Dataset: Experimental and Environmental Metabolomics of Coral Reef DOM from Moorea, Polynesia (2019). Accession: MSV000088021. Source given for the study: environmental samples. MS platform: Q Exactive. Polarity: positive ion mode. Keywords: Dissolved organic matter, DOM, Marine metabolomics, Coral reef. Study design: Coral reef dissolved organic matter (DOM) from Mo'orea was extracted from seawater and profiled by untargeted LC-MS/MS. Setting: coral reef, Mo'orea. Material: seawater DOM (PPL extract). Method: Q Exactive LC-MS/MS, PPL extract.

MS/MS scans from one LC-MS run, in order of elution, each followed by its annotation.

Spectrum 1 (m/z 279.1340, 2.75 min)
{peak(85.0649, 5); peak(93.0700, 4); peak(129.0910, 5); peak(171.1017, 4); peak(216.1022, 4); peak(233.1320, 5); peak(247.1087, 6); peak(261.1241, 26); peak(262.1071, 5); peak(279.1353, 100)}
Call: Ion formula probably C14H19N2O4+. Estimated probability 0.88.
Peak formulas, by exact mass: 279.1353 C14H19N2O4+ (precursor); 262.1071 C14H16NO4+ (NH3 lost); 261.1241 C14H17N2O3+ (H2O lost); 247.1087 C13H15N2O3+ (CH4O lost); 216.1022 C13H14NO2+ (CH5NO2 lost); 171.1017 C9H15O3+; 129.0910 C7H13O2+; 93.0700 C7H9+; 85.0649 C5H9O+

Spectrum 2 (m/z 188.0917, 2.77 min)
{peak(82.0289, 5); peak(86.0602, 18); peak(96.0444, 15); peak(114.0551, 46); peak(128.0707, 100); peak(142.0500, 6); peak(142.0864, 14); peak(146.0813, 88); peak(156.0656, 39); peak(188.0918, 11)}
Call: Likely formula C8H13NO4 ([M+H]+, ion C8H14NO4+). Estimated probability 0.89.
Peak formulas, by exact mass: 188.0918 C8H14NO4+ (precursor); 156.0656 C7H10NO3+ (CH4O lost); 146.0813 C6H12NO3+ (C2H2O lost); 142.0864 C7H12NO2+ (CH2O2 lost); 142.0500 C6H8NO3+ (C2H6O lost); 128.0707 C6H10NO2+ (C2H4O2 lost); 114.0551 C5H8NO2+ (C3H6O2 lost); 96.0444 C5H6NO+ (C3H8O3 lost); 86.0602 C4H8NO+; 82.0289 C4H4NO+
Chance of each structure for C8H13NO4 [M+H]+: 0.09 methyl (2S,4R)-1-acetyl-4-hydroxypyrrolidine-2-carboxylate, COC(=O)C1CC(O)CN1C(C)=O; 0.06 methyl (Z)-2-acetamido-4-methoxybut-2-enoate, COCC=C(NC(C)=O)C(=O)OC; 0.85 something else

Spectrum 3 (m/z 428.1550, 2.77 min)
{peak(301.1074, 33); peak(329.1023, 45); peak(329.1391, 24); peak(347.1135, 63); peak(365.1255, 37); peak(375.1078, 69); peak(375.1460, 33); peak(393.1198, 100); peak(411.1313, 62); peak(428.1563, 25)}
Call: Composition C19H26NO10+; not identified further. Estimated probability 0.99.
Peak formulas, by exact mass: 428.1563 C19H26NO10+ (precursor); 393.1198 C19H21O9+ (H2O + NH3 lost); 375.1078 C19H19O8+ (2 H2O + NH3 lost); 347.1135 C18H19O7+ (CH7NO3 lost); 329.1023 C18H17O6+ (CH9NO4 lost); 301.1074 C17H17O5+
